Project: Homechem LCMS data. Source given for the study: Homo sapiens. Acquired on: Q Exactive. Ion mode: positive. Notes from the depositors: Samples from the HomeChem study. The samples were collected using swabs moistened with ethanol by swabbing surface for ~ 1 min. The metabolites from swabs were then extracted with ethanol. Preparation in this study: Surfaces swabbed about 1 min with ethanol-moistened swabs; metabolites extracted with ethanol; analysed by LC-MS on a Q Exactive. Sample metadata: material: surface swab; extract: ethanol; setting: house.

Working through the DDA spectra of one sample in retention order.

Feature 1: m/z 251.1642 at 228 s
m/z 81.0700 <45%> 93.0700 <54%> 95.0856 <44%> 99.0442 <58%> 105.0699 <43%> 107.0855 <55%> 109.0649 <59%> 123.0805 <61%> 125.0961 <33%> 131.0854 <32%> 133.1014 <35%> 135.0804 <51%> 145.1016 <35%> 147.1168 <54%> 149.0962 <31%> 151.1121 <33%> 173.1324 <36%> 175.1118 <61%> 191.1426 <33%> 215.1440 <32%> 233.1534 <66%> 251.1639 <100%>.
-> Main product ions: 233.1534 C15H21O2+, 175.1118 C12H15O+, 109.0649 C7H9O+. The ion is C15H23O3+. Confidence 1.00.

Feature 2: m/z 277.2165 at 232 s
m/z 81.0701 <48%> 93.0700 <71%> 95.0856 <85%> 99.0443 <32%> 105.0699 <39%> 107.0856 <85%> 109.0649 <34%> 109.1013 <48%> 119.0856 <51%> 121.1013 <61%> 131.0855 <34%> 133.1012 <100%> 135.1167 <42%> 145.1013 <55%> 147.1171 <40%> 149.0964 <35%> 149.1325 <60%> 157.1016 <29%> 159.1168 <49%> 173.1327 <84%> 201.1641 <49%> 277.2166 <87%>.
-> Peaks explained: 133.1012 C10H13+, 107.0856 C8H11+, 95.0856 C7H11+. The ion is C18H29O2+. Confidence 1.00.

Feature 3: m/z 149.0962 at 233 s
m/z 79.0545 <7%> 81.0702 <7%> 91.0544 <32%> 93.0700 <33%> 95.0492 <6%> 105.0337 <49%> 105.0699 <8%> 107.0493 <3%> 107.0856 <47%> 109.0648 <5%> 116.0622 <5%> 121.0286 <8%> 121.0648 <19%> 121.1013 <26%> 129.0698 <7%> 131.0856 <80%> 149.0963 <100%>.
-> Fragment formulas: 131.0856 C10H11+, 107.0856 C8H11+, 105.0337 C7H5O+. The ion is C10H13O+. Confidence 1.00. Co-elutes with 2, which gives this ion as a fragment: possibly formed in the source.

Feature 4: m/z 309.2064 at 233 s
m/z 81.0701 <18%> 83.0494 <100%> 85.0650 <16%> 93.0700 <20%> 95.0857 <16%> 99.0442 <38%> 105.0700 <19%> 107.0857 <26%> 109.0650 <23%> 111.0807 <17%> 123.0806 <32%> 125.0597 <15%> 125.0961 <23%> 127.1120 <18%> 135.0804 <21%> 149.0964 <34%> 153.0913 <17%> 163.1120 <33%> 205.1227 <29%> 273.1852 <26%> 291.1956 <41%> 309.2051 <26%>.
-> The ion is C18H29O4+. Confidence 0.99.

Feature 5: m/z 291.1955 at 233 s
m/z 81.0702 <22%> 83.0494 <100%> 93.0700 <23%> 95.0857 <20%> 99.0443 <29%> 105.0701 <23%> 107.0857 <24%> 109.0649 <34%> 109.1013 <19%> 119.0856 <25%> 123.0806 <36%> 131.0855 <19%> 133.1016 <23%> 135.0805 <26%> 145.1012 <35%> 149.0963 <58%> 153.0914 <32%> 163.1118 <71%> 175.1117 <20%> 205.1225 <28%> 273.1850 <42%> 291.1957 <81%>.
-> Assigned ions: 273.1850 C18H25O2+, 163.1118 C11H15O+, 149.0963 C10H13O+, 145.1012 C11H13+, 109.0649 C7H9O+, 83.0494 C5H7O+. The ion is C18H27O3+. Confidence 1.00.

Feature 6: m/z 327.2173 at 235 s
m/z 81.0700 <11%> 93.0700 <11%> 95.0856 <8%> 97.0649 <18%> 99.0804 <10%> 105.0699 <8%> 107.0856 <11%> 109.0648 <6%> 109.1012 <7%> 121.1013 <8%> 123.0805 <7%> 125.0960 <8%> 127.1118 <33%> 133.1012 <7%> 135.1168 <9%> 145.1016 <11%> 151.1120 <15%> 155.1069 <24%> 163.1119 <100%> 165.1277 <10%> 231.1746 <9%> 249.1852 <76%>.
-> Fragment formulas: 249.1852 C16H25O2+, 163.1119 C11H15O+. The ion is C18H31O5+. Confidence 0.98.

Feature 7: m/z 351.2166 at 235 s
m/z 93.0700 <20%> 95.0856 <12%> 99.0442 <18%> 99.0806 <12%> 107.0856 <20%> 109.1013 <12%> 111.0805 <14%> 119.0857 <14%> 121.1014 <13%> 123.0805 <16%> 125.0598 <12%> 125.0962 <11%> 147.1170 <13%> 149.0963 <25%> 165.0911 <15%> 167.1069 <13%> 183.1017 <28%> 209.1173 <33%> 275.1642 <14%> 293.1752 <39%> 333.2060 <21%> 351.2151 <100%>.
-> Peaks explained: 293.1752 C17H25O4+, 209.1173 C12H17O3+, 183.1017 C10H15O3+, 149.0963 C10H13O+. The ion is C20H31O5+. Confidence 1.00.

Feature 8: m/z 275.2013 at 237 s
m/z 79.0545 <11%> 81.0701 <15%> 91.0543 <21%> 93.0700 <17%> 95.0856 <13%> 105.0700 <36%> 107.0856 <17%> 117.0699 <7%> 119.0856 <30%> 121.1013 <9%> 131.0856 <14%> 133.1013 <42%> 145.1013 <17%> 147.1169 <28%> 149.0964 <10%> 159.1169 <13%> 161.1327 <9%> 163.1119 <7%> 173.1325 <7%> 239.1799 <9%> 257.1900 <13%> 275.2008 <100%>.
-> Peaks explained: 133.1013 C10H13+, 119.0856 C9H11+, 105.0700 C8H9+. The ion is C18H27O2+. Likely class: Fatty Acyls. Confidence 1.00.

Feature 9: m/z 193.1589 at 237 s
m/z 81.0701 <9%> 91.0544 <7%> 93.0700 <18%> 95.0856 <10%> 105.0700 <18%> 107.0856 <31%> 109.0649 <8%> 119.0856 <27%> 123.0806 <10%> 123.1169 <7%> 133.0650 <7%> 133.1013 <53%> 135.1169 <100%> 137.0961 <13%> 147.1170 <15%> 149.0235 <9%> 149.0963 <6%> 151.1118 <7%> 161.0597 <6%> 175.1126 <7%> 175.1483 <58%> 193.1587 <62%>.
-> Fragments: 175.1483 C13H19+, 135.1169 C10H15+, 133.1013 C10H13+, 107.0856 C8H11+. Ion C13H21O+, likely [M+H]+ of C13H20O; structure open. Confidence 0.78.
Candidates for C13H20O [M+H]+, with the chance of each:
Ionone, CC(=O)C=CC1C(C)=CCCC1(C)C: 0.10
1-(3-methyl-6-prop-1-en-2-ylcyclohex-2-en-1-yl)propan-2-one, C=C(C)C1CCC(C)=CC1CC(C)=O: 0.05
pseudoionone, CC(=O)C=CC=C(C)CCC=C(C)C: 0.04
not listed: 0.81

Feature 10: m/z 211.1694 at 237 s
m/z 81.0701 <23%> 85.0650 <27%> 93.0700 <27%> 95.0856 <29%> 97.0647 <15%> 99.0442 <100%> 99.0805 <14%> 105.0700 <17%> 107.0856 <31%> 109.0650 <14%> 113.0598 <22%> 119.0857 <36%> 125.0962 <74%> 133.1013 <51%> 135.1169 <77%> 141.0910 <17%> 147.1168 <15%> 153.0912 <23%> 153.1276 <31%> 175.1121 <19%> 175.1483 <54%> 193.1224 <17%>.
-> Peaks explained: 135.1169 C10H15+, 99.0442 C5H7O2+. Ion C13H23O2+, likely [M+H]+ of C13H22O2; structure open. Confidence 0.98.

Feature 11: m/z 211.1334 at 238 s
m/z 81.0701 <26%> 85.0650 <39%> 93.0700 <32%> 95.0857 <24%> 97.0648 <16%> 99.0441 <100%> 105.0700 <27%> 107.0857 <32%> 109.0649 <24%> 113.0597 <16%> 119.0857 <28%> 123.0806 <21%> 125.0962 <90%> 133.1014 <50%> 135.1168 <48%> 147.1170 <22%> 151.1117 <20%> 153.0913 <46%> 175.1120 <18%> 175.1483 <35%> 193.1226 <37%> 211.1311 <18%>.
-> Peaks explained: 125.0962 C8H13O+, 99.0441 C5H7O2+. The ion is C12H19O3+. Confidence 1.00.

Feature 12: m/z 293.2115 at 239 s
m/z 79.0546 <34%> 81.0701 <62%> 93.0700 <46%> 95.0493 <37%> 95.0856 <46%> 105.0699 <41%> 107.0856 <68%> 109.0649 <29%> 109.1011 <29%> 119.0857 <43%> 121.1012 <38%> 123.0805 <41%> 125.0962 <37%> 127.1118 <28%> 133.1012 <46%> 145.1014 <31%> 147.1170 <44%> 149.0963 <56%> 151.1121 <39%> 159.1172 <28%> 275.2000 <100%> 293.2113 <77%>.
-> The ion is C18H29O3+. Likely class: Fatty Acyls. Confidence 0.99.

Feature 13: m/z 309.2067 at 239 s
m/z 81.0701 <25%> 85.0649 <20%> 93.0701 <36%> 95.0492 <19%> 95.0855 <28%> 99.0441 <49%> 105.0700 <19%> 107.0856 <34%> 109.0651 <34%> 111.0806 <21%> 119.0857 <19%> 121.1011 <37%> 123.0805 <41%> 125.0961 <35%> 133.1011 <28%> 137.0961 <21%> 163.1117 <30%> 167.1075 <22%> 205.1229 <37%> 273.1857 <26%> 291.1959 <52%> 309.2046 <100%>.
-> Main product ions: 291.1959 C18H27O3+, 205.1229 C13H17O2+, 125.0961 C8H13O+, 121.1011 C9H13+, 99.0441 C5H7O2+, 93.0701 C7H9+. The ion is C18H29O4+. Confidence 1.00.

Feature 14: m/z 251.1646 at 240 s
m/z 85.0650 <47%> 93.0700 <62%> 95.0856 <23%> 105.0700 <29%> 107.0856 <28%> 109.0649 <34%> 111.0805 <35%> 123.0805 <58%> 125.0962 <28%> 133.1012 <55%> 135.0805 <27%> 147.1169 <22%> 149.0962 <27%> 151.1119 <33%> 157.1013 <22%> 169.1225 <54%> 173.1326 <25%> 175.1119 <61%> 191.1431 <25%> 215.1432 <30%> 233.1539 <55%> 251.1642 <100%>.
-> The ion is C15H23O3+. Confidence 1.00.

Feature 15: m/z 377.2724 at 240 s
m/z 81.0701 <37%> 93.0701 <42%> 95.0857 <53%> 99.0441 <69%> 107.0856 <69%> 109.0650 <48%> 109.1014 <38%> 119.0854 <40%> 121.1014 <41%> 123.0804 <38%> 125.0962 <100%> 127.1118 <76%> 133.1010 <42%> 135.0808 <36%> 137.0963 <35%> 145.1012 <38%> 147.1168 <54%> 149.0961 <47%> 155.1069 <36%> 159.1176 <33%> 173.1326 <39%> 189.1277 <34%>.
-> Peaks explained: 147.1168 C11H15+, 127.1118 C8H15O+, 125.0962 C8H13O+, 107.0856 C8H11+, 99.0441 C5H7O2+, 95.0857 C7H11+. Formula only (level 4): C20H40O4S, [M+H]+.

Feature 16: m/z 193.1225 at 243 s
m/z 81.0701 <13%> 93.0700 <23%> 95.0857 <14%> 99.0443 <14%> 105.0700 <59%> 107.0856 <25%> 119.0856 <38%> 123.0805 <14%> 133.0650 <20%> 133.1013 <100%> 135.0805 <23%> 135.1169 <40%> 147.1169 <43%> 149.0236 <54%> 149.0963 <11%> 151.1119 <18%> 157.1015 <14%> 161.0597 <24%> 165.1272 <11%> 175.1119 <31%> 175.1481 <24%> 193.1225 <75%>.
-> Peaks explained: 147.1169 C11H15+, 135.1169 C10H15+, 133.1013 C10H13+, 105.0700 C8H9+. The ion is C12H17O2+. Confidence 1.00.

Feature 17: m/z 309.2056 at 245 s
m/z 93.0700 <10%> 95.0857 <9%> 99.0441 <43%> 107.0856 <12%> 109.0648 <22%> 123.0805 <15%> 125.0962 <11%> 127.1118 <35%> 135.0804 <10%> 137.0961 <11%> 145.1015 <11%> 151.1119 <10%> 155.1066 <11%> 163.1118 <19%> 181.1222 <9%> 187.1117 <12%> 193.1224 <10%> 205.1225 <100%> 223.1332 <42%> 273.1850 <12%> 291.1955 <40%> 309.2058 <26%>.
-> The ion is C18H29O4+. Confidence 0.99.

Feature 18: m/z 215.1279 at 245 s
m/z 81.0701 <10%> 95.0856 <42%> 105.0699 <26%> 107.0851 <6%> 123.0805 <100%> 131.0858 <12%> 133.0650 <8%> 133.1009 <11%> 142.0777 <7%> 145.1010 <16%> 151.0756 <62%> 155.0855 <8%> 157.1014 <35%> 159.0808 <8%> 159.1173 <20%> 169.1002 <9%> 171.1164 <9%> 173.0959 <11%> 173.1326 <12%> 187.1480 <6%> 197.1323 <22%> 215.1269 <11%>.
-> Fragment formulas: 151.0756 C9H11O2+, 131.0858 C10H11+, 105.0699 C8H9+, 95.0856 C7H11+. Ion C11H19O4+, likely [M+H]+ of C11H18O4; structure open. Confidence 0.94.

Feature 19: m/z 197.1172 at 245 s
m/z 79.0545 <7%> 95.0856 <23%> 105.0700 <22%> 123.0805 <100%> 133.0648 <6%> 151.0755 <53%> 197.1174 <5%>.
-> Fragment formulas: 151.0755 C9H11O2+, 133.0648 C9H9O+, 105.0700 C8H9+, 95.0856 C7H11+, 79.0545 C6H7+. The ion is C11H17O3+. Confidence 1.00.

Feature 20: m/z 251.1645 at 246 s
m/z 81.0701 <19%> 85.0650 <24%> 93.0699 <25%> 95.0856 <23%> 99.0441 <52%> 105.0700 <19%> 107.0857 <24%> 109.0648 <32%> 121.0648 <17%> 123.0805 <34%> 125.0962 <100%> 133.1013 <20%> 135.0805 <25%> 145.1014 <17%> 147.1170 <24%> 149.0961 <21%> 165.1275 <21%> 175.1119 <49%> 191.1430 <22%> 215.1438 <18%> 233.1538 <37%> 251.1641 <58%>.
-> Main product ions: 125.0962 C8H13O+, 99.0441 C5H7O2+. Ion C15H23O3+, likely [M+H]+ of C15H22O3; structure open. Confidence 0.79.

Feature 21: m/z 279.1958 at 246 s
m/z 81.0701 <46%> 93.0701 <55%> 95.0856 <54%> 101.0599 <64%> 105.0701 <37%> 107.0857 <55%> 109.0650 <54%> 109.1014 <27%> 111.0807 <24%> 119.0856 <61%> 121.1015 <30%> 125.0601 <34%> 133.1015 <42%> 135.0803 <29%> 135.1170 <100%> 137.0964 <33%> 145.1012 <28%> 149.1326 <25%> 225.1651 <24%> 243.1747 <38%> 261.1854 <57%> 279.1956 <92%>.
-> Fragments: 261.1854 C17H25O2+, 135.1170 C10H15+, 119.0856 C9H11+, 107.0857 C8H11+, 101.0599 C5H9O2+, 93.0701 C7H9+. The ion is C17H27O3+. Confidence 1.00.

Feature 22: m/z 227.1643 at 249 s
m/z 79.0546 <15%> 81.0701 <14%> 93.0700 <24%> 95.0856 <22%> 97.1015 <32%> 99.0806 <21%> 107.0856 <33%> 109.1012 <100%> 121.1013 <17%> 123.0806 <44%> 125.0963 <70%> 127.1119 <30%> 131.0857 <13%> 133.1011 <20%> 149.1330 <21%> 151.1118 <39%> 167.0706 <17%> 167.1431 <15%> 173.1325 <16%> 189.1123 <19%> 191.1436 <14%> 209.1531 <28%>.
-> Main product ions: 151.1118 C10H15O+, 125.0963 C8H13O+, 109.1012 C8H13+, 107.0856 C8H11+. The ion is C13H23O3+. Confidence 1.00.

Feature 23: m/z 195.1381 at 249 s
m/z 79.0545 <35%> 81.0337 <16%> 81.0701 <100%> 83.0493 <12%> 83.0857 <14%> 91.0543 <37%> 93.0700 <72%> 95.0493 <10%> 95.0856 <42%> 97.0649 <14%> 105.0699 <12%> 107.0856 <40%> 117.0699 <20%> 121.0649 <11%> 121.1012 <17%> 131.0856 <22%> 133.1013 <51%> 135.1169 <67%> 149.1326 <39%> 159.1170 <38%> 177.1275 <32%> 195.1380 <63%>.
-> Main product ions: 135.1169 C10H15+, 133.1013 C10H13+, 107.0856 C8H11+, 95.0856 C7H11+, 93.0700 C7H9+, 81.0701 C6H9+. The ion is C12H19O2+. Confidence 1.00.

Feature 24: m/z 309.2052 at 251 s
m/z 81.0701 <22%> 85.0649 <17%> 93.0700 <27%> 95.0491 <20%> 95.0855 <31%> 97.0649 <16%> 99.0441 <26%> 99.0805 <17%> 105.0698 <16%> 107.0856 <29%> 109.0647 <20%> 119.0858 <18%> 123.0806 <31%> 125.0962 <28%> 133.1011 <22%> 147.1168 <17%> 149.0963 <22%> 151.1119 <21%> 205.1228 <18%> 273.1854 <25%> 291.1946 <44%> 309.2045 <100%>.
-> Assigned ions: 291.1946 C18H27O3+, 107.0856 C8H11+, 95.0855 C7H11+. The ion is C18H29O4+. Confidence 1.00.

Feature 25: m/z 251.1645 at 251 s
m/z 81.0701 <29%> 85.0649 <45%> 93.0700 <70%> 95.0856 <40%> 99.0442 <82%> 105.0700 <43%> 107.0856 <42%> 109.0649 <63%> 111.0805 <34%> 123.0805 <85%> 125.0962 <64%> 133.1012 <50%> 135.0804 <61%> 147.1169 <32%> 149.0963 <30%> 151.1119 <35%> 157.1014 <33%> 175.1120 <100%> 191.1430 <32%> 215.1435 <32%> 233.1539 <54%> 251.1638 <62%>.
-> Ion C15H23O3+, likely [M+H]+ of C15H22O3; structure open. Confidence 0.79.
